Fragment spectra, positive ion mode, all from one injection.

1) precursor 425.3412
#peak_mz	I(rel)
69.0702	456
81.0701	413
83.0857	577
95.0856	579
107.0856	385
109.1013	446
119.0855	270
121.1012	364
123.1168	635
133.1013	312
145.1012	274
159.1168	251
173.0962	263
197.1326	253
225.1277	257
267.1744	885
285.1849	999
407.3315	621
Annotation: Not annotated. Retention time: 4.7 min.

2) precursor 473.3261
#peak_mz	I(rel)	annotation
69.0702	124	C5H9+
81.0701	216	C6H9+
93.0700	126	C7H9+
95.0855	223	C7H11+
107.0856	188	C8H11+
109.1013	215	C8H13+
121.1012	140
123.1168	112	C9H15+
133.1013	163
135.1168	111
147.1171	109
173.0961	113	C12H13O+
301.1804	128	C19H25O3+
413.3055	274	C27H41O3+ loss of C2H4O2
415.2837	135	C26H39O4+ loss of C3H6O
437.3072	112
455.3165	372	C29H43O4+ loss of H2O
473.3265	999	precursor
Annotation: Composition C29H45O5+; not identified further. Confidence 0.95. Retention time: 4.7 min.

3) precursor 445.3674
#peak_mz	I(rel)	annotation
69.0702	66	C5H9+
81.0701	66	C6H9+
95.0856	113	C7H11+
107.0856	52	C8H11+
109.1012	62	C8H13+
118.0863	293
119.0909	59
123.1168	109	C9H15+
147.1170	50
237.1640	66	C18H21+
251.1796	125
255.1745	71
269.1903	179
278.2028	53
296.2138	131
391.3365	158	C29H43+ loss of 3 H2O
409.3471	999	C29H45O+ loss of 2 H2O
427.3602	115
Annotation: Composition C29H49O3+; not identified further. Likely class: Steroids and steroid derivatives. Confidence 0.98. Retention time: 4.7 min.

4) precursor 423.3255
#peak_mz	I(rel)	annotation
69.0702	218	C5H9+
81.0701	293	C6H9+
95.0855	384	C7H11+
107.0856	269	C8H11+
109.1012	410	C8H13+
119.0857	190	C9H11+
121.1011	229
123.1168	273	C9H15+
133.1012	344
137.1325	338	C10H17+
145.1011	204
147.1168	255
159.1169	195
191.1067	260	C12H15O2+
285.1852	274	C19H25O2+
339.2321	215	C23H31O2+ loss of C6H12
405.3175	372
423.3282	999	precursor
Annotation: Composition C29H43O2+; not identified further. Confidence 1.00. Retention time: 4.7 min.

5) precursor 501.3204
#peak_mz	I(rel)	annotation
81.0701	159	C6H9+
95.0856	291	C7H11+
107.0856	253	C8H11+
109.0648	123	C7H9O+
109.1013	212	C8H13+
111.0804	135	C7H11O+
119.0857	200	C9H11+
121.1013	228
123.0804	159	C8H11O+
133.1012	132
135.0804	125	C9H11O+
145.1009	166
149.0963	133	C10H13O+
159.1168	177
173.1324	149	C13H17+
175.1482	123	C13H19+
483.3135	229
501.3244	999	precursor
Annotation: Composition C30H45O6+; not identified further. Confidence 0.99. Retention time: 4.7 min.

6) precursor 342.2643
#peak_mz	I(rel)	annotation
67.0546	187	C5H7+
81.0701	127	C6H9+
84.0446	89	C4H6NO+
95.0855	111	C7H11+
100.1121	296	C6H14N+
107.0856	119	C8H11+
109.1012	401	C8H13+
124.1122	88	C8H14N+
125.0961	115	C8H13O+
134.0964	148	C9H12N+
152.1070	446	C9H14NO+
153.0910	142	C9H13O2+
170.1176	339	C9H16NO2+
172.1332	186	C9H18NO2+
184.1333	555	C10H18NO2+
202.1438	999	C10H20NO3+
214.1441	89	C11H20NO3+
342.2635	206	precursor
Annotation: Composition C19H36NO4+; not identified further. Confidence 1.00. Retention time: 4.7 min.

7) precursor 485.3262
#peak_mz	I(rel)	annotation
81.0701	569	C6H9+
93.0699	547	C7H9+
95.0856	870	C7H11+
107.0856	754	C8H11+
109.1012	625	C8H13+
119.0856	499	C9H11+
121.1012	614
125.0962	390	C8H13O+
133.1013	572
135.1167	446
145.1012	458
147.1170	440
149.0962	415	C10H13O+
158.0812	419
159.1170	526
173.1325	439	C13H17+
467.3153	407	C30H43O4+ loss of H2O
485.3260	999	precursor
Annotation: Composition C30H45O5+; not identified further. Confidence 1.00. Retention time: 4.7 min.

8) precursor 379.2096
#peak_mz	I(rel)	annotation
69.0702	42	C5H9+
81.0701	79	C6H9+
93.0700	60	C7H9+
95.0856	98	C7H11+
107.0856	65	C8H11+
109.1013	103	C8H13+
119.0854	51	C9H11+
121.1012	48
125.0961	51	C8H13O+
133.1012	62
145.1011	40
147.1171	49
157.1013	45	C12H13+
159.1170	48
251.0891	56	C11H16NaO5+
263.1248	44	C13H20NaO4+
361.1997	46	C19H30NaO5+ loss of H2O
379.2101	999	precursor
Annotation: Likely formula C19H32O6 ([M+Na]+, ion C19H32NaO6+). Confidence 0.92. Retention time: 4.8 min.
Possible structures for C19H32O6 [M+Na]+ (probability): CCCCCC(C=CC1C2CC(OO2)C1CCCCC(=O)OC)OO (14%) | CCC=CCC(OO)C1CC(C=CCCCCCCC(=O)OC)OO1 (4%) | CCC1C2CC(OO2)C1C=CC(CCCCCCCC(=O)OC)OO (3%) | other (79%)

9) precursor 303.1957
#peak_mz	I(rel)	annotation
81.0700	208	C6H9+
93.0700	266	C7H9+
95.0856	969	C7H11+
105.0699	175	C8H9+
107.0856	238	C8H11+
133.1012	424
145.1012	205
147.1168	178
161.0961	187	C11H13O+
173.0962	196	C12H13O+
175.1118	267	C12H15O+
209.1327	162	C16H17+ loss of C3H10O3
239.1796	202	C18H23+ loss of CH2O2 + H2O
249.1639	163	C19H21+ loss of 3 H2O
257.1902	227	C18H25O+ loss of CH2O2
267.1744	774	C19H23O+ loss of 2 H2O
285.1850	999	C19H25O2+ loss of H2O
303.1949	963	precursor
Annotation: Composition C19H27O3+; not identified further. Confidence 1.00. Retention time: 4.8 min.
Possible structures for C19H26O3 [M+H]+ (probability): CC12CCC3C(CC(=O)C4CC(=O)CCC43C)C1CCC2=O (5%) | CC12CCC3C(CC(=O)C45OC4CCCC35C)C1CCC2=O (5%) | CC12CCC3C(CCC4CC(=O)C(=O)CC43C)C1CCC2=O (3%) | other (87%)

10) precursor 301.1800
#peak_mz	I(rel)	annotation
81.0701	110	C6H9+
93.0699	141	C7H9+
95.0856	434	C7H11+
105.0699	116	C8H9+
107.0856	140	C8H11+
131.0855	116
133.1012	249
145.1012	170
159.0807	95	C11H11O+
161.0961	127	C11H13O+
173.0962	82	C12H13O+
173.1326	92	C13H17+
197.1324	270	C15H17+
237.1640	128	C18H21+ loss of CH2O2 + H2O
255.1746	399	C18H23O+ loss of CH2O2
265.1591	220	C19H21O+ loss of 2 H2O
283.1695	999	C19H23O2+ loss of H2O
301.1799	959	precursor
Annotation: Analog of 3,8,12,16-tetramethyl-7,18-dioxatricyclo[13.3.0.06,8]octadeca-2,11,15-trien-17-one (CC1=CCCC2(C)OC2CCC(C)=CC2OC(=O)C(C)=C2CC1); mass difference -16.0313, -CH4. Ion C19H25O3+, neutral C19H24O3. Treat the relationship as a lead only. Retention time: 4.8 min.

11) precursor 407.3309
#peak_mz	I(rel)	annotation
69.0702	130	C5H9+
81.0700	184	C6H9+
83.0857	135	C6H11+
95.0856	217	C7H11+
107.0855	166	C8H11+
109.1012	182	C8H13+
119.0855	121	C9H11+
121.1011	134
123.1168	111	C9H15+
133.1012	127
145.1012	142
157.1013	136	C12H13+
159.1169	123
173.0961	134	C12H13O+
267.1751	120	C19H23O+
268.1823	113	C19H24O+•
389.3213	161	C29H41+ loss of H2O
407.3323	999	precursor
Annotation: Ion formula probably C29H43O+. Confidence 0.83. Retention time: 4.8 min.

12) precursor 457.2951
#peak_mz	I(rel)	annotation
69.0702	364	C5H9+
81.0701	691	C6H9+
83.0857	308	C6H11+
93.0699	353	C7H9+
95.0856	801	C7H11+
107.0856	523	C8H11+
109.1012	999	C8H13+
121.1012	388
123.1168	380	C9H15+
133.1011	433
135.1168	385
137.1325	407	C10H17+
147.1168	324
173.0961	341	C12H13O+
285.1854	315	C19H25O2+
290.2113	310
322.2377	590
439.3248	418
Annotation: Composition C28H41O5+; not identified further. Confidence 0.99. Retention time: 4.8 min.

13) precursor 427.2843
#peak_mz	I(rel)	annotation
69.0702	578	C5H9+
81.0701	656	C6H9+
83.0857	446	C6H11+
93.0699	409	C7H9+
95.0856	999	C7H11+
107.0855	642	C8H11+
109.1012	984	C8H13+
119.0856	391	C9H11+
121.1012	549
123.1167	584	C9H15+
133.1012	507
135.1167	329
145.1012	415
147.1169	390
159.1170	493
161.1327	338	C12H17+
173.1325	331	C13H17+
427.2840	583	precursor
Annotation: Ion formula probably C27H39O4+. Confidence 0.77. Retention time: 4.8 min.

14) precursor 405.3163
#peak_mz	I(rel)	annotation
81.0700	355	C6H9+
93.0700	216	C7H9+
95.0855	464	C7H11+
105.0700	210	C8H9+
107.0855	332	C8H11+
109.1013	321	C8H13+
119.0855	268	C9H11+
121.1012	329
133.1012	282
145.1011	327
147.1169	227
157.1011	286	C12H13+
159.1169	255
173.1325	216	C13H17+
185.1324	248	C14H17+
187.1481	258	C14H19+
199.1479	232	C15H19+
405.3156	999	precursor
Annotation: Ion formula probably C29H41O+. Confidence 0.69. Retention time: 4.8 min.

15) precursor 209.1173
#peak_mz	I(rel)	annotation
55.0548	220	C4H7+
67.0546	295	C5H7+
69.0702	173	C5H9+
79.0544	501	C6H7+
81.0701	456	C6H9+
83.0857	241
93.0699	869	C7H9+
95.0492	267	C6H7O+
95.0855	931	C7H11+
107.0491	229	C7H7O+
107.0855	719	C8H11+
117.0699	213	C9H9+ loss of C3H8O3
119.0855	223	C9H11+ loss of C3H6O3
121.1012	272
135.1168	999
145.1012	711
163.1118	909	C11H15O+ loss of CH2O2
209.1170	187	precursor
Annotation: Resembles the [M+H]+ spectrum of Dihydroactinidiolide (CC1(C)CCCC2(C)OC(=O)C=C12, m/z 181.1223); the precursor differs by +CO. Likely C12H16O3, observed as [M+H]+. The scaffold is a hypothesis. Retention time: 4.9 min.

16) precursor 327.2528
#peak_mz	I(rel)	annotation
67.0546	539	C5H7+
69.0703	336	C5H9+
79.0544	318	C6H7+
81.0701	770	C6H9+
83.0857	374	C6H11+
93.0700	659	C7H9+
95.0856	773	C7H11+
97.1012	330	C7H13+
107.0856	615	C8H11+
109.1012	459	C8H13+
111.0805	270	C7H11O+
119.0856	312	C9H11+
121.1012	999
125.0962	338	C8H13O+
133.1012	337
135.1168	707
259.2057	314	C18H27O+ loss of CH8O3
277.2164	629	C18H29O2+ loss of CH6O2
Annotation: Composition C19H35O4+; not identified further. Confidence 1.00. Retention time: 4.9 min.

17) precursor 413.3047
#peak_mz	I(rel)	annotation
67.0546	193	C5H7+
69.0702	347	C5H9+
81.0701	408	C6H9+
93.0699	216	C7H9+
95.0856	486	C7H11+
107.0855	374	C8H11+
109.1012	878	C8H13+
119.0853	221	C9H11+
121.1012	284
133.1012	311
135.1168	244
145.1010	227
147.1167	219
159.1168	238
254.2116	197
300.2170	239
395.2981	323
413.3075	999	precursor
Annotation: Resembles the [M+H]+ spectrum of Ergosterol peroxide (CC(C)C(C)C=CC(C)C1CCC2C1(C)CCC1C23C=CC2(CC(O)CCC12C)OO3, m/z 429.3363); the precursor differs by -CH4. So [M+H]+ of C27H40O3. Treat the relationship as a lead only. Retention time: 4.9 min.

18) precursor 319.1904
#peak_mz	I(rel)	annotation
57.0340	266	C3H5O+
81.0701	81	C6H9+
83.0493	256	C5H7O+
83.0857	201	C6H11+
93.0699	103	C7H9+
95.0856	106	C7H11+
109.0648	99	C7H9O+
111.0805	208	C7H11O+
133.0648	107	C9H9O+
135.0805	90	C9H11O+
139.0753	117	C8H11O2+
157.0861	103	C8H13O3+
173.0962	89	C12H13O+
175.0754	999	C11H11O2+
189.1121	211	C9H17O4+
231.1381	383	C15H19O2+ loss of C4H8O2
287.1642	419	C18H23O3+ loss of CH4O
319.1896	189	precursor
Annotation: Composition C19H27O4+; not identified further. Confidence 1.00. Retention time: 4.9 min.

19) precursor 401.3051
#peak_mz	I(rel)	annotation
69.0703	137	C5H9+
81.0701	386	C6H9+
93.0699	102	C7H9+
95.0856	204	C7H11+
105.0336	999	C7H5O+
107.0855	106	C8H11+
109.1012	154	C8H13+
121.1012	102
133.1012	105
135.1168	116
147.1169	81
149.1326	89	C11H17+
161.1325	104	C12H17+
163.1482	75	C12H19+
189.1639	77	C14H21+
245.2265	201	C18H29+
355.2994	71	C25H39O+ loss of CH2O2
401.3055	106	precursor
Annotation: Composition C26H41O3+; not identified further. Confidence 0.99. Retention time: 5.0 min.

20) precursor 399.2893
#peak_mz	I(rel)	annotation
67.0546	138	C5H7+
69.0702	91	C5H9+
81.0701	191	C6H9+
93.0700	125	C7H9+
95.0856	150	C7H11+
105.0699	85	C8H9+
107.0856	109	C8H11+
109.1012	999	C8H13+
119.0856	79	C9H11+
121.1013	83
131.0856	211
133.1012	136
135.1168	85
145.1011	83
159.1170	128
187.1480	96	C14H19+
271.2417	106	C20H31+
399.2872	130	precursor
Annotation: Composition C26H39O3+; not identified further. Confidence 0.96. Retention time: 5.0 min.

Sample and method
Source given for the study: environmental samples
Acquired on: Q Exactive
Sample: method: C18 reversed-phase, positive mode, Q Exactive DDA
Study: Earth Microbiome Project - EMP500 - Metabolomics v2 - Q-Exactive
